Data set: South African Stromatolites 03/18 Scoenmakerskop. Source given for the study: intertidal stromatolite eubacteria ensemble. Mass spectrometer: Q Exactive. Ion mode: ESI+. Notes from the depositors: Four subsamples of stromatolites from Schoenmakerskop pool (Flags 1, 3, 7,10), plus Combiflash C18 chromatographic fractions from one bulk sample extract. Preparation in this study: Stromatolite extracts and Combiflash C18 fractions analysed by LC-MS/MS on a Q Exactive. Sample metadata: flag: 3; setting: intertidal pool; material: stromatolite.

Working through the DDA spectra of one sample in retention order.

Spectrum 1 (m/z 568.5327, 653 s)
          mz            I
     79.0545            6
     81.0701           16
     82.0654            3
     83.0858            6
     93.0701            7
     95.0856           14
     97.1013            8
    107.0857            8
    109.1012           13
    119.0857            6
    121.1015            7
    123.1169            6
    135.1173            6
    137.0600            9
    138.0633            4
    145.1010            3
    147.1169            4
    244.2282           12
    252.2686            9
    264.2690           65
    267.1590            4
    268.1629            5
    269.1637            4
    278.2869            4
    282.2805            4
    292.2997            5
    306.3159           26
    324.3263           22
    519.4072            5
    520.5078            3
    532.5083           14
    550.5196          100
Lipid Cer 35:1;O3 (C35H69NO4, [M+H]+); chains and positions are not fixed.
Assigned peaks: 550.5196 C35H68NO3+ (H2O lost); 532.5083 C35H66NO2+ (2 H2O lost); 324.3263 C21H42NO+; 306.3159 C21H40N+; 292.2997 C20H38N+; 264.2690 C18H34N+; 252.2686 C17H34N+; 244.2282 C14H30NO2+; 147.1169 C11H15+; 137.0600 C8H9O2+; 135.1173 C10H15+; 123.1169 C9H15+; 121.1015 C9H13+; 119.0857 C9H11+; 109.1012 C8H13+; 107.0857 C8H11+; 97.1013 C7H13+; 95.0856 C7H11+; 93.0701 C7H9+; 83.0858 C6H11+; 81.0701 C6H9+; 79.0545 C6H7+

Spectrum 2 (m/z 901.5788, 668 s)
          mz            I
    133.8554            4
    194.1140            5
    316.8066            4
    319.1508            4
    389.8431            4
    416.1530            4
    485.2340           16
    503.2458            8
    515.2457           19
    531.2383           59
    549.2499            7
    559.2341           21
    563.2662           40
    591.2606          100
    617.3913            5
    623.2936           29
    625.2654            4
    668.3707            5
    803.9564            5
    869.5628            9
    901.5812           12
C56H77N4O6+; most likely C56H76N4O6 as [M+H]+. No structure assigned.
Assigned peaks: 901.5812 C56H77N4O6+ (precursor); 869.5628 C55H73N4O5+ (CH4O lost); 591.2606 C35H35N4O5+; 563.2662 C34H35N4O4+; 559.2341 C34H31N4O4+; 549.2499 C33H33N4O4+; 531.2383 C33H31N4O3+; 194.1140 C6H16N3O4+

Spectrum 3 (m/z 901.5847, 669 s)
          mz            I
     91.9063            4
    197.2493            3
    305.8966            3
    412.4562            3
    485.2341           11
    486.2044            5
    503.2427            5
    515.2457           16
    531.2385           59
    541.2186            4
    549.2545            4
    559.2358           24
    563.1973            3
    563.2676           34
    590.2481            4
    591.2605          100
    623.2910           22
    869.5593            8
C56H77N4O6+; most likely C56H76N4O6 as [M+H]+. No structure assigned. Class: Tetrapyrroles and derivatives.
Assigned peaks: 869.5593 C55H73N4O5+ (CH4O lost); 591.2605 C35H35N4O5+; 563.2676 C34H35N4O4+; 559.2358 C34H31N4O4+; 531.2385 C33H31N4O3+

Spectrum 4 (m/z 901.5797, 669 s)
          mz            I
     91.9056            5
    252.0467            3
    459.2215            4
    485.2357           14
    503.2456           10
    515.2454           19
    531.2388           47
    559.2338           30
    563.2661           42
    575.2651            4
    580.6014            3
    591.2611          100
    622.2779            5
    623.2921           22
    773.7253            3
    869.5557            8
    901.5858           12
C56H77N4O6+; most likely C56H76N4O6 as [M+H]+. No structure assigned.
Assigned peaks: 901.5858 C56H77N4O6+ (precursor); 869.5557 C55H73N4O5+ (CH4O lost); 591.2611 C35H35N4O5+; 563.2661 C34H35N4O4+; 559.2338 C34H31N4O4+; 531.2388 C33H31N4O3+

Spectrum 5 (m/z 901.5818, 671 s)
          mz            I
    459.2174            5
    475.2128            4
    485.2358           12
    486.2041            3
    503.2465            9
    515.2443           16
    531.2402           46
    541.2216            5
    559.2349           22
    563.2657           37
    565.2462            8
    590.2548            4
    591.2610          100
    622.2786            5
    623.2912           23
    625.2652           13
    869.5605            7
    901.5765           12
C56H77N4O6+; most likely C56H76N4O6 as [M+H]+. No structure assigned.
Assigned peaks: 901.5765 C56H77N4O6+ (precursor); 869.5605 C55H73N4O5+ (CH4O lost); 591.2610 C35H35N4O5+; 565.2462 C33H33N4O5+; 563.2657 C34H35N4O4+; 559.2349 C34H31N4O4+; 531.2402 C33H31N4O3+; 503.2465 C32H31N4O2+

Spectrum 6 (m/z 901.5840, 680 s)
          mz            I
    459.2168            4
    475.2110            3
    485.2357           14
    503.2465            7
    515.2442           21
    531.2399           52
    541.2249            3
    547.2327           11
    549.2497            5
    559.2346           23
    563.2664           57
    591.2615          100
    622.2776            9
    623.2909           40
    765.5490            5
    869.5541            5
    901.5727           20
C56H77N4O6+; most likely C56H76N4O6 as [M+H]+. No structure assigned. Class: Tetrapyrroles and derivatives.
Assigned peaks: 869.5541 C55H73N4O5+ (CH4O lost); 591.2615 C35H35N4O5+; 563.2664 C34H35N4O4+; 559.2346 C34H31N4O4+; 549.2497 C33H33N4O4+; 547.2327 C33H31N4O4+; 531.2399 C33H31N4O3+; 503.2465 C32H31N4O2+

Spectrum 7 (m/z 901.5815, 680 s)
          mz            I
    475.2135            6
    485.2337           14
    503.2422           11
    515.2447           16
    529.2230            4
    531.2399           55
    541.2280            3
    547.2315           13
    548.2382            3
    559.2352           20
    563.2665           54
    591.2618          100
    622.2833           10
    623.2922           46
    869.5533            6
C56H77N4O6+; most likely C56H76N4O6 as [M+H]+. No structure assigned.
Assigned peaks: 591.2618 C35H35N4O5+; 563.2665 C34H35N4O4+; 559.2352 C34H31N4O4+; 531.2399 C33H31N4O3+

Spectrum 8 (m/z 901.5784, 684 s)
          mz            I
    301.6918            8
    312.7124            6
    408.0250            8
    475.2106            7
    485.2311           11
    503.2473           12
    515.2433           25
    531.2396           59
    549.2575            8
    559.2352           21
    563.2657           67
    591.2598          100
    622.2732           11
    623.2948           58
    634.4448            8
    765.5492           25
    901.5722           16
C56H77N4O6+; most likely C56H76N4O6 as [M+H]+. No structure assigned.
Assigned peaks: 591.2598 C35H35N4O5+; 563.2657 C34H35N4O4+; 559.2352 C34H31N4O4+; 531.2396 C33H31N4O3+; 503.2473 C32H31N4O2+

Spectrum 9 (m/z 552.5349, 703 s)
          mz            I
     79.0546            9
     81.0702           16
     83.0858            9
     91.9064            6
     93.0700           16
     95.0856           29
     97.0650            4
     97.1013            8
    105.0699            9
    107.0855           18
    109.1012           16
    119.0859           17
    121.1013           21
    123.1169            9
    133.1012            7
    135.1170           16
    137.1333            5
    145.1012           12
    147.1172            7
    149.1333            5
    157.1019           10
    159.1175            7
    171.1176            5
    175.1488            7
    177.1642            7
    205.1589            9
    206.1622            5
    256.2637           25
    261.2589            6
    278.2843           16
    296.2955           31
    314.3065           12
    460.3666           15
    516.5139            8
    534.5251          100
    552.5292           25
C35H70NO3+; most likely C35H69NO3 as [M+H]+. No structure assigned.
Assigned peaks: 552.5292 C35H70NO3+ (precursor); 534.5251 C35H68NO2+ (H2O lost); 516.5139 C35H66NO+ (2 H2O lost); 314.3065 C19H40NO2+; 296.2955 C19H38NO+; 278.2843 C19H36N+; 261.2589 C19H33+; 256.2637 C16H34NO+; 205.1589 C14H21O+; 177.1642 C13H21+; 175.1488 C13H19+; 171.1176 C13H15+; 159.1175 C12H15+; 157.1019 C12H13+; 149.1333 C11H17+; 147.1172 C11H15+; 145.1012 C11H13+; 137.1333 C10H17+; 135.1170 C10H15+; 133.1012 C10H13+; 123.1169 C9H15+; 121.1013 C9H13+; 119.0859 C9H11+; 109.1012 C8H13+; 107.0855 C8H11+; 105.0699 C8H9+; 97.1013 C7H13+; 97.0650 C6H9O+; 95.0856 C7H11+; 93.0700 C7H9+; 83.0858 C6H11+; 81.0702 C6H9+; 79.0546 C6H7+

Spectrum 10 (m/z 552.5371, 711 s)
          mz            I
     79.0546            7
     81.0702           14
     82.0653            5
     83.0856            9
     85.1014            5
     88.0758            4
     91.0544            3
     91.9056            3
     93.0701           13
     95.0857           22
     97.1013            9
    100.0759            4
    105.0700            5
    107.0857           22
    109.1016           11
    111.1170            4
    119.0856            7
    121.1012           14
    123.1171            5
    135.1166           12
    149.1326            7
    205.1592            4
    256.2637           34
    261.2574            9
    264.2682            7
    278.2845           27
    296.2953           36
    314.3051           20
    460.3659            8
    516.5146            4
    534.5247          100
C35H70NO3+; most likely C35H69NO3 as [M+H]+. No structure assigned.
Assigned peaks: 534.5247 C35H68NO2+ (H2O lost); 516.5146 C35H66NO+ (2 H2O lost); 314.3051 C19H40NO2+; 296.2953 C19H38NO+; 278.2845 C19H36N+; 264.2682 C18H34N+; 261.2574 C19H33+; 256.2637 C16H34NO+; 205.1592 C14H21O+; 149.1326 C11H17+; 135.1166 C10H15+; 123.1171 C9H15+; 121.1012 C9H13+; 119.0856 C9H11+; 111.1170 C8H15+; 109.1016 C8H13+; 107.0857 C8H11+; 105.0700 C8H9+; 100.0759 C5H10NO+; 97.1013 C7H13+; 95.0857 C7H11+; 93.0701 C7H9+; 88.0758 C4H10NO+; 85.1014 C6H13+; 83.0856 C6H11+; 82.0653 C5H8N+; 81.0702 C6H9+; 79.0546 C6H7+

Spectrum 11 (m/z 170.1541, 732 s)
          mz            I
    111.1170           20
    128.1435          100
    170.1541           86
C10H20NO+; most likely C10H19NO as [M+H]+. No structure assigned.
Candidates for C10H19NO [M+H]+, with the chance of each: N-oct-7-enylacetamide, C=CCCCCCCNC(C)=O (0.30); not listed (0.70)
Assigned peaks: 170.1541 C10H20NO+ (precursor); 128.1435 C8H18N+ (C2H2O lost); 111.1170 C8H15+ (C2H5NO lost)

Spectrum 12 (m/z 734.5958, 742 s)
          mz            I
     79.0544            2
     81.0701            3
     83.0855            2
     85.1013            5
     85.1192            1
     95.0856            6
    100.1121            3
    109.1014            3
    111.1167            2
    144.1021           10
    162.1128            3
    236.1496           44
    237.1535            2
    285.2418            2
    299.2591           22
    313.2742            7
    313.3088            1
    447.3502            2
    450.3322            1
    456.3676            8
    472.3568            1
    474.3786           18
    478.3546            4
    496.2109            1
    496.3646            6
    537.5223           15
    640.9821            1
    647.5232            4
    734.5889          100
Fragments are those of a DGTS or DGTA betaine lipid. Mass fits DGTS 34:3, C44H79NO7, as [M+H]+.
Assigned peaks: 734.5889 C44H80NO7+ (precursor); 647.5232 C40H71O6+ (C4H9NO lost); 537.5223 C35H69O3+; 496.3646 C28H50NO6+; 478.3546 C28H48NO5+; 474.3786 C26H52NO6+; 456.3676 C26H50NO5+; 313.2742 C19H37O3+; 299.2591 C18H35O3+; 285.2418 C17H33O3+; 236.1496 C10H22NO5+; 162.1128 C7H16NO3+; 144.1021 C7H14NO2+; 111.1167 C8H15+; 109.1014 C8H13+; 100.1121 C6H14N+; 95.0856 C7H11+; 85.1013 C6H13+; 83.0855 C6H11+; 81.0701 C6H9+

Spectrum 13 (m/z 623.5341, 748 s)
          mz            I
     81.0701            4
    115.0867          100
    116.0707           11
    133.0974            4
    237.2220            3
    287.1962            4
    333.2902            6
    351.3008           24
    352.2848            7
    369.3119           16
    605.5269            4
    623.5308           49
C37H71N2O5+; most likely C37H70N2O5 as [M+H]+. No structure assigned. Class: Carboxylic acids and derivatives.
Candidates for C37H70N2O5 [M+H]+, with the chance of each: CCCCCCC=CCCCCCCCC(=O)OC(CCCCCCCCCCCCC)CC(=O)NC(CCCN)C(=O)O (in silico) (0.12); CCCCCCC=CCCCCCCCC(=O)OC(CCCCCCCC)CCCCCCC(=O)NC(CCCN)C(=O)O (0.10); CCCCCCC=CCCCCCCCC(=O)OC(CCCCCCC)CCCCCCCC(=O)NC(CCCN)C(=O)O (in silico) (0.03); not listed (0.75)
Assigned peaks: 623.5308 C37H71N2O5+ (precursor); 369.3119 C21H41N2O3+; 352.2848 C21H38NO3+; 351.3008 C21H39N2O2+; 333.2902 C21H37N2O+; 287.1962 C14H27N2O4+; 116.0707 C5H10NO2+; 115.0867 C5H11N2O+

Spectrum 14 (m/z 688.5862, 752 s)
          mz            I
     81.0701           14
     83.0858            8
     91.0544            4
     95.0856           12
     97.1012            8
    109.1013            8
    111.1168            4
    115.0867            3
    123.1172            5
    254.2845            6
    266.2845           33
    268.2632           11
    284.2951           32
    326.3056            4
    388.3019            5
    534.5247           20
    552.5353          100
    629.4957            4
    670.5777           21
The ion is C43H78NO5+.
Assigned peaks: 670.5777 C43H76NO4+ (H2O lost); 552.5353 C35H70NO3+; 534.5247 C35H68NO2+; 326.3056 C20H40NO2+; 284.2951 C18H38NO+; 268.2632 C17H34NO+; 266.2845 C18H36N+; 254.2845 C17H36N+; 123.1172 C9H15+; 109.1013 C8H13+; 97.1012 C7H13+; 95.0856 C7H11+; 91.0544 C7H7+; 83.0858 C6H11+; 81.0701 C6H9+

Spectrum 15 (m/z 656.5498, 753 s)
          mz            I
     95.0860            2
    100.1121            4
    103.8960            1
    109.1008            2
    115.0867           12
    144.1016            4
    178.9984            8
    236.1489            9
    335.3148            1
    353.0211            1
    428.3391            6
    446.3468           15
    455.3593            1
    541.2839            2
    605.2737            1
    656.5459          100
Level 3: DGTS 28:0 | C38H73NO7 | [M+H]+. Only the total of carbons and double bonds is known.
Assigned peaks: 656.5459 C38H74NO7+ (precursor); 446.3468 C24H48NO6+; 428.3391 C24H46NO5+; 236.1489 C10H22NO5+; 144.1016 C7H14NO2+; 109.1008 C8H13+; 100.1121 C6H14N+; 95.0860 C7H11+

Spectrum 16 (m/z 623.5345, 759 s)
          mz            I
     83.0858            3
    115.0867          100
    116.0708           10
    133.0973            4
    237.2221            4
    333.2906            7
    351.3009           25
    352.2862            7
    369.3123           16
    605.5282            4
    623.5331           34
C37H71N2O5+; most likely C37H70N2O5 as [M+H]+. No structure assigned. Class: Carboxylic acids and derivatives.
Candidates for C37H70N2O5 [M+H]+, with the chance of each: CCCCCCC=CCCCCCCCC(=O)OC(CCCCCCCC)CCCCCCC(=O)NC(CCCN)C(=O)O (0.30); CCCCCCC=CCCCCCCCC(=O)OC(CCCCCCC)CCCCCCCC(=O)NC(CCCN)C(=O)O (in silico) (0.06); CCCCCCC=CCCCCCCCC(=O)OC(CCCCCCCCCCCCC)CC(=O)NC(CCCN)C(=O)O (in silico) (0.05); not listed (0.59)
Assigned peaks: 623.5331 C37H71N2O5+ (precursor); 369.3123 C21H41N2O3+; 352.2862 C21H38NO3+; 351.3009 C21H39N2O2+; 333.2906 C21H37N2O+; 116.0708 C5H10NO2+; 115.0867 C5H11N2O+

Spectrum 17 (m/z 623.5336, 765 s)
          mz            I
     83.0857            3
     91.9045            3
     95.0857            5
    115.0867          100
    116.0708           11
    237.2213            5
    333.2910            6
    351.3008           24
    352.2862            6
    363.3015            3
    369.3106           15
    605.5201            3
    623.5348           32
C37H71N2O5+; most likely C37H70N2O5 as [M+H]+. No structure assigned.
Candidates for C37H70N2O5 [M+H]+, with the chance of each: CCCCCCC=CCCCCCCCC(=O)OC(CCCCCCCC)CCCCCCC(=O)NC(CCCN)C(=O)O (0.30); CCCCCCC=CCCCCCCCC(=O)OC(CCCCCCC)CCCCCCCC(=O)NC(CCCN)C(=O)O (in silico) (0.06); CCCCCCC=CCCCCCCCC(=O)OC(CCCCCCCCCCCCC)CC(=O)NC(CCCN)C(=O)O (in silico) (0.05); not listed (0.59)
Assigned peaks: 623.5348 C37H71N2O5+ (precursor); 369.3106 C21H41N2O3+; 352.2862 C21H38NO3+; 351.3008 C21H39N2O2+; 333.2910 C21H37N2O+; 237.2213 C16H29O+; 116.0708 C5H10NO2+; 115.0867 C5H11N2O+; 95.0857 C7H11+

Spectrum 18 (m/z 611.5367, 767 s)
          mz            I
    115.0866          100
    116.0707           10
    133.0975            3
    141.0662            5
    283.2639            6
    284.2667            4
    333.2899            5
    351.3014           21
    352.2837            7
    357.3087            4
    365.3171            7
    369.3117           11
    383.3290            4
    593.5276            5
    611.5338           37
C36H71N2O5+; most likely C36H70N2O5 as [M+H]+. No structure assigned. Class: Carboxylic acids and derivatives.
Candidates for C36H70N2O5 [M+H]+, with the chance of each: CCCCCCCCCCCCCC(CC(=O)NC(CCCN)C(=O)O)OC(=O)CCCCCCCCCCCC(C)C (in silico) (0.08); CCCCCCCCCCCCCCC(=O)OC(CCCCCCCCCCCCC)CC(=O)NC(CCCN)C(=O)O (in silico) (0.03); CC(C)CCCCCCCCCCCC(=O)OC(CCCCCCCCCCC(C)C)CC(=O)NC(CCCN)C(=O)O (in silico) (0.03); not listed (0.86)
Assigned peaks: 611.5338 C36H71N2O5+ (precursor); 593.5276 C36H69N2O4+ (H2O lost); 369.3117 C21H41N2O3+; 365.3171 C22H41N2O2+; 352.2837 C21H38NO3+; 351.3014 C21H39N2O2+; 333.2899 C21H37N2O+; 283.2639 C18H35O2+; 141.0662 C6H9N2O2+; 116.0707 C5H10NO2+; 115.0866 C5H11N2O+
